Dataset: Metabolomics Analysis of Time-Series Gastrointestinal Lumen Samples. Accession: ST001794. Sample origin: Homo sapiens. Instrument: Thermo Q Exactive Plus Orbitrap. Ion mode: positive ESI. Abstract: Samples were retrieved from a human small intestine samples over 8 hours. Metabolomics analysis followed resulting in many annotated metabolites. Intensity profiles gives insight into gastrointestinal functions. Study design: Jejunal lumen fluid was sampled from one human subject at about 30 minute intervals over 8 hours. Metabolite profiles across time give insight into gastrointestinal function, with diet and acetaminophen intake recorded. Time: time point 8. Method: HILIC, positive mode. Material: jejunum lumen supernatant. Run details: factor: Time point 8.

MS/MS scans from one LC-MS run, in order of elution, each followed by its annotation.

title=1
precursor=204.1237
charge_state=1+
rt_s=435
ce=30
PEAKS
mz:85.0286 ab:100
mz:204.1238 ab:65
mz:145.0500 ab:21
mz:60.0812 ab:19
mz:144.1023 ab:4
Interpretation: The ion is C9H18NO4+. (p = 1.00).
Peaks:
60.0812 = C3H10N+
85.0286 = C4H5O2+
144.1023 = C7H14NO2+
145.0500 = C6H9O4+
204.1238 = precursor

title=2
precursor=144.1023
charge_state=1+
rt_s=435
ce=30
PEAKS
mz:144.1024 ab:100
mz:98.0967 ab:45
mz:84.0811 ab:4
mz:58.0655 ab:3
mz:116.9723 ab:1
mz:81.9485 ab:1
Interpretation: The ion is C7H14NO2+. (p = 1.00).
Peaks:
58.0655 = C3H8N+
84.0811 = C5H10N+
98.0967 = C6H12N+
144.1024 = precursor

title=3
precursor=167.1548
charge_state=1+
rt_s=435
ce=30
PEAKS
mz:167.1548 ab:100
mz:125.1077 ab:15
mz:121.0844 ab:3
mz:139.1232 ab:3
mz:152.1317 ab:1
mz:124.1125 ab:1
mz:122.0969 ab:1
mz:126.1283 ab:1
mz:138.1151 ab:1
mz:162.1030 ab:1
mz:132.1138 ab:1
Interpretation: The ion is C10H19N2+. (p = 0.99).
Peaks:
122.0969 = C8H12N+
124.1125 = C8H14N+
125.1077 = C7H13N2+
126.1283 = C8H16N+
139.1232 = C8H15N2+
167.1548 = precursor

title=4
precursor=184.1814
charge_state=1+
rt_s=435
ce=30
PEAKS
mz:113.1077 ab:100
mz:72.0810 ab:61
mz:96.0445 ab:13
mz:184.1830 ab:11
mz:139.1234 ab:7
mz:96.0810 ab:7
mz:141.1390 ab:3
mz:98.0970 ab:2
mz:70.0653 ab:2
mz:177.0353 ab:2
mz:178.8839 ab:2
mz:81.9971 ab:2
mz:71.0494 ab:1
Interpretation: The ion is C10H22N3+. (p = 1.00).
Peaks:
72.0810 = C4H10N+
96.0810 = C6H10N+
113.1077 = C6H13N2+
139.1234 = C8H15N2+
184.1830 = precursor

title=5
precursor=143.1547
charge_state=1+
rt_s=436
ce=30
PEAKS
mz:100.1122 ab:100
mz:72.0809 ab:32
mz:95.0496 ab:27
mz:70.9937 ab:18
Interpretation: The ion is C8H19N2+. (p = 0.99).
Peaks:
72.0809 = C4H10N+
100.1122 = C6H14N+

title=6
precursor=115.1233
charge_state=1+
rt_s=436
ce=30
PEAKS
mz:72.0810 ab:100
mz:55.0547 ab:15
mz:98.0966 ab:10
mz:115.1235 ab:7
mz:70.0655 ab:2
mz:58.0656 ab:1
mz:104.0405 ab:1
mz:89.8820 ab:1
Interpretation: C6H15N2+; most likely C6H14N2 as [M+H]+. No structure assigned. (p = 0.74).
Possible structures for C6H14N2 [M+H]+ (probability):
0.04 2,4,5-trimethylimidazolidine, CC1NC(C)C(C)N1
0.04 2-methyl-1,3-diazepane, CC1NCCCCN1
0.04 N'-ethenylbutane-1,4-diamine, C=CNCCCCN
0.03 2-(aziridin-1-yl)-2-methylpropan-1-amine, CC(C)(CN)N1CC1
0.85 not listed
Peaks:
55.0547 = C4H7+
72.0810 = C4H10N+
98.0966 = C6H12N+
115.1235 = precursor

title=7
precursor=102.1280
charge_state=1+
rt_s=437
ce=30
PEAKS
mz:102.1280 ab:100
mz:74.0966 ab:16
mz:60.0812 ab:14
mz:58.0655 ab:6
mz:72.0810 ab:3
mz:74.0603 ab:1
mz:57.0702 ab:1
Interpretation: The ion is C6H16N+. (p = 1.00).
Peaks:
57.0702 = C4H9+
58.0655 = C3H8N+
60.0812 = C3H10N+
72.0810 = C4H10N+
74.0966 = C4H12N+
102.1280 = precursor

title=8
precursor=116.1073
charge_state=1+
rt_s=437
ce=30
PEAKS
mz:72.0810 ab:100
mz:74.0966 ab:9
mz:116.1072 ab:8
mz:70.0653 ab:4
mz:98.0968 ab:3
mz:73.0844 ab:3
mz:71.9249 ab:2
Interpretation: The ion is C6H14NO+. (p = 1.00).
Peaks:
72.0810 = C4H10N+
74.0966 = C4H12N+
116.1072 = precursor

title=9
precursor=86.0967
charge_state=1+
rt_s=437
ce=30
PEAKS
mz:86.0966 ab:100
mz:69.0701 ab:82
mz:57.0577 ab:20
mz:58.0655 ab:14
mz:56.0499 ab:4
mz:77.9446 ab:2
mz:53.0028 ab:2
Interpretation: The ion is C5H12N+. (p = 1.00).
Peaks:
56.0499 = C3H6N+
58.0655 = C3H8N+
69.0701 = C5H9+
86.0966 = precursor

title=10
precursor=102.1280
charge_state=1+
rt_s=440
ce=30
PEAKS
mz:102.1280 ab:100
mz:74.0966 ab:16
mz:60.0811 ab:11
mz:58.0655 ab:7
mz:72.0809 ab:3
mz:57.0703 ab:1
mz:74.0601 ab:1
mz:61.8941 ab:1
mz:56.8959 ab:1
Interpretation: The ion is C6H16N+. (p = 1.00).
Peaks:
57.0703 = C4H9+
58.0655 = C3H8N+
60.0811 = C3H10N+
72.0809 = C4H10N+
74.0966 = C4H12N+
102.1280 = precursor

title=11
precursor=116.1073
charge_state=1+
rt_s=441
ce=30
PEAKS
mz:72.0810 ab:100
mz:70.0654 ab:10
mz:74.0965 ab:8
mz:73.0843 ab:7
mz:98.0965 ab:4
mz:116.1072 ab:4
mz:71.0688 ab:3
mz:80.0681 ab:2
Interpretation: The ion is C6H14NO+. (p = 1.00).
Peaks:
70.0654 = C4H8N+
72.0810 = C4H10N+
74.0965 = C4H12N+
98.0965 = C6H12N+
116.1072 = precursor

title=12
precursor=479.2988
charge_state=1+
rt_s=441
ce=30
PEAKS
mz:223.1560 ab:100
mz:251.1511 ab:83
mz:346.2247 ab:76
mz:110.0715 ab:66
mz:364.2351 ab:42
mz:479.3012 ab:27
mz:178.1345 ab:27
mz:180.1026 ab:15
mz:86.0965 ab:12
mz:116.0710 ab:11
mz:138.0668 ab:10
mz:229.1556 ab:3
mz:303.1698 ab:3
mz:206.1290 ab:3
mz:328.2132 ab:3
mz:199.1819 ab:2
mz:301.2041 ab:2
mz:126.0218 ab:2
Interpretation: C23H39N6O5+; most likely C23H38N6O5 as [M+H]+. No structure assigned. (p = 1.00).
Possible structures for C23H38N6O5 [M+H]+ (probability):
0.08 CC(C)CC(NC(=O)C(N)Cc1cnc[nH]1)C(=O)NC(CC(C)C)C(=O)N1CCCC1C(=O)O (in silico)
0.05 CC(C)CC(N)C(=O)NC(Cc1cnc[nH]1)C(=O)NC(CC(C)C)C(=O)N1CCCC1C(=O)O (in silico)
0.87 not listed
Peaks:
86.0965 = C5H12N+
110.0715 = C5H8N3+
116.0710 = C5H10NO2+
138.0668 = C6H8N3O+
178.1345 = C10H16N3+
180.1026 = C10H14NO2+
223.1560 = C11H19N4O+
251.1511 = C12H19N4O2+
346.2247 = C18H28N5O2+
364.2351 = C18H30N5O3+
479.3012 = precursor

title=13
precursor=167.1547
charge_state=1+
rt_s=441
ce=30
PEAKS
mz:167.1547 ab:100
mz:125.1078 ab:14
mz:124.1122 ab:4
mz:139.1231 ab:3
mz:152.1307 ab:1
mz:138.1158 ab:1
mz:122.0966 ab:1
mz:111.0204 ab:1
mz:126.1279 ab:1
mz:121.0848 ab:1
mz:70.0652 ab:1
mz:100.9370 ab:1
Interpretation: The ion is C10H19N2+. (p = 1.00).
Peaks:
70.0652 = C4H8N+
122.0966 = C8H12N+
124.1122 = C8H14N+
125.1078 = C7H13N2+
126.1279 = C8H16N+
139.1231 = C8H15N2+
167.1547 = precursor

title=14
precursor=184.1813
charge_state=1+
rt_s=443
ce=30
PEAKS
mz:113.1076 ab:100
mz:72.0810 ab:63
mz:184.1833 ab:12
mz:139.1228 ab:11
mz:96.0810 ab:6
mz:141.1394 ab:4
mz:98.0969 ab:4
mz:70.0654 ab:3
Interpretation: The ion is C10H22N3+. (p = 1.00).
Peaks:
72.0810 = C4H10N+
96.0810 = C6H10N+
98.0969 = C6H12N+
113.1076 = C6H13N2+
139.1228 = C8H15N2+
141.1394 = C8H17N2+
184.1833 = precursor

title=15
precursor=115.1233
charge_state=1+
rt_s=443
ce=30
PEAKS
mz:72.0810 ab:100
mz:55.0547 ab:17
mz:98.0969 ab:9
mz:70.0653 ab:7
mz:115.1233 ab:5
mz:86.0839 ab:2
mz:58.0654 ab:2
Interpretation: C6H15N2+; most likely C6H14N2 as [M+H]+. No structure assigned. (p = 0.74).
Possible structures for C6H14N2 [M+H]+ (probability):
0.04 2,4,5-trimethylimidazolidine, CC1NC(C)C(C)N1
0.04 2-methyl-1,3-diazepane, CC1NCCCCN1
0.04 N'-ethenylbutane-1,4-diamine, C=CNCCCCN
0.03 2-(aziridin-1-yl)-2-methylpropan-1-amine, CC(C)(CN)N1CC1
0.85 not listed
Peaks:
55.0547 = C4H7+
70.0653 = C4H8N+
72.0810 = C4H10N+
98.0969 = C6H12N+
115.1233 = precursor

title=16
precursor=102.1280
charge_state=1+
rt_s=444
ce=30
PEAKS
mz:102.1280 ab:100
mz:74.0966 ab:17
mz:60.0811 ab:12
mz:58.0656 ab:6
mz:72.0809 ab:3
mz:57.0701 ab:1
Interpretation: The ion is C6H16N+. (p = 1.00).
Peaks:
57.0701 = C4H9+
58.0656 = C3H8N+
60.0811 = C3H10N+
72.0809 = C4H10N+
74.0966 = C4H12N+
102.1280 = precursor

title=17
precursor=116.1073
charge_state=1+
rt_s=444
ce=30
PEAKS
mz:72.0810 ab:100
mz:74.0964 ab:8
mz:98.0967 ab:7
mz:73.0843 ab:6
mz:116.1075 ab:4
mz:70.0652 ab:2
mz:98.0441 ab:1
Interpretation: The ion is C6H14NO+. (p = 1.00).
Peaks:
72.0810 = C4H10N+
74.0964 = C4H12N+
98.0967 = C6H12N+
116.1075 = precursor

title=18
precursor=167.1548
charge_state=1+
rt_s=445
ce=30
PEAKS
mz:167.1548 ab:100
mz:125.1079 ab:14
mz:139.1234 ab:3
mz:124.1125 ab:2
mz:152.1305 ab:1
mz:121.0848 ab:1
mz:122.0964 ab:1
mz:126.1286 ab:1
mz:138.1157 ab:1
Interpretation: The ion is C10H19N2+. (p = 1.00).
Peaks:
122.0964 = C8H12N+
124.1125 = C8H14N+
125.1079 = C7H13N2+
126.1286 = C8H16N+
139.1234 = C8H15N2+
167.1548 = precursor

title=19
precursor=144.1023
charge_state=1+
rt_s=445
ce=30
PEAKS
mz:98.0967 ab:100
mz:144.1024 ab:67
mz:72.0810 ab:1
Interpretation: The ion is C7H14NO2+. Class: Carboxylic acids and derivatives. (p = 0.98).
Peaks:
98.0967 = C6H12N+
144.1024 = precursor

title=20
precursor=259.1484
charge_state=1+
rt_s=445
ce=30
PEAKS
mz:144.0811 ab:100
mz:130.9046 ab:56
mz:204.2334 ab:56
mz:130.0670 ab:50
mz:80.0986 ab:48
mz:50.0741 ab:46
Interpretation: Unknown.

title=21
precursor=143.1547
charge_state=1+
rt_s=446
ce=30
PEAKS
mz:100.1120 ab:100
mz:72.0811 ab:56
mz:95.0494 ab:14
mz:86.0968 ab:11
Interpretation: The ion is C8H19N2+. (p = 0.99).
Peaks:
72.0811 = C4H10N+
86.0968 = C5H12N+
100.1120 = C6H14N+

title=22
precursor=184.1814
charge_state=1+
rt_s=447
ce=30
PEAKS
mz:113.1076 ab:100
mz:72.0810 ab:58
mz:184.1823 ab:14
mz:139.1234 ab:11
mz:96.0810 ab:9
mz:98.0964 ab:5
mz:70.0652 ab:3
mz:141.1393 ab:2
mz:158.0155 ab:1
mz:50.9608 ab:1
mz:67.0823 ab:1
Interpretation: The ion is C10H22N3+. (p = 1.00).
Peaks:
72.0810 = C4H10N+
96.0810 = C6H10N+
98.0964 = C6H12N+
113.1076 = C6H13N2+
139.1234 = C8H15N2+
184.1823 = precursor

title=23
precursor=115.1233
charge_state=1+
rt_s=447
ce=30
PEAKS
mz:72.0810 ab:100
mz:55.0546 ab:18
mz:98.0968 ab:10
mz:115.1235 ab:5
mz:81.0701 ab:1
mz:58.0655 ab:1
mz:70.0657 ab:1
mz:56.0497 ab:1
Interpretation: C6H15N2+; most likely C6H14N2 as [M+H]+. No structure assigned. (p = 0.74).
Possible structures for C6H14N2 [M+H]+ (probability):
0.04 2,4,5-trimethylimidazolidine, CC1NC(C)C(C)N1
0.04 2-methyl-1,3-diazepane, CC1NCCCCN1
0.04 N'-ethenylbutane-1,4-diamine, C=CNCCCCN
0.03 2-(aziridin-1-yl)-2-methylpropan-1-amine, CC(C)(CN)N1CC1
0.85 not listed
Peaks:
55.0546 = C4H7+
72.0810 = C4H10N+
98.0968 = C6H12N+
115.1235 = precursor

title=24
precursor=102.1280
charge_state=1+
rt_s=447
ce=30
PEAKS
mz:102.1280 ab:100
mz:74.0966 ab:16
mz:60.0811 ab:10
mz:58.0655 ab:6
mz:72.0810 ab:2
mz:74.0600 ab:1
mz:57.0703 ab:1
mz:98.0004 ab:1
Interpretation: The ion is C6H16N+. (p = 1.00).
Peaks:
57.0703 = C4H9+
58.0655 = C3H8N+
60.0811 = C3H10N+
72.0810 = C4H10N+
74.0966 = C4H12N+
102.1280 = precursor

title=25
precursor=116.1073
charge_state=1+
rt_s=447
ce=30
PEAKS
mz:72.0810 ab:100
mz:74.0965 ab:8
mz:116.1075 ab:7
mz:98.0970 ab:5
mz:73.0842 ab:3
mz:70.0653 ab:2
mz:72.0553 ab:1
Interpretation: The ion is C6H14NO+. (p = 1.00).
Peaks:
72.0810 = C4H10N+
74.0965 = C4H12N+
98.0970 = C6H12N+
116.1075 = precursor

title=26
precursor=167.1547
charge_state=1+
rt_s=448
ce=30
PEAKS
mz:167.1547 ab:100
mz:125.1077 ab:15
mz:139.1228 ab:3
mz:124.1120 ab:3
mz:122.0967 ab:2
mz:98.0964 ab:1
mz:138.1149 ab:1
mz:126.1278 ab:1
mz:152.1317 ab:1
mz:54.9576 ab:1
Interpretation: The ion is C10H19N2+. (p = 1.00).
Peaks:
98.0964 = C6H12N+
122.0967 = C8H12N+
124.1120 = C8H14N+
125.1077 = C7H13N2+
126.1278 = C8H16N+
139.1228 = C8H15N2+
167.1547 = precursor

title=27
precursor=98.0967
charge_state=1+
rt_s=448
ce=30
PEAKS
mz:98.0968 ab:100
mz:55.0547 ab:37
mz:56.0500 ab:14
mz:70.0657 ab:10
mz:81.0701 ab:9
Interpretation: The ion is C6H12N+. (p = 1.00).
Peaks:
55.0547 = C4H7+
56.0500 = C3H6N+
70.0657 = C4H8N+
81.0701 = C6H9+
98.0968 = precursor

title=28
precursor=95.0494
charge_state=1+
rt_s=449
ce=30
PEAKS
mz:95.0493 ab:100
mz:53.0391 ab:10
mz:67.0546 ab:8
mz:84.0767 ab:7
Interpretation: The ion is C6H7O+. May be an in-source fragment. (p = 0.99).
Peaks:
53.0391 = C4H5+
67.0546 = C5H7+
95.0493 = precursor

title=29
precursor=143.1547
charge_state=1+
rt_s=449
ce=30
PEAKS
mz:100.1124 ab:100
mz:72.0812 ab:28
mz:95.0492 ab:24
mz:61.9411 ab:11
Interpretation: The ion is C8H19N2+. (p = 0.99).
Peaks:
72.0812 = C4H10N+
100.1124 = C6H14N+
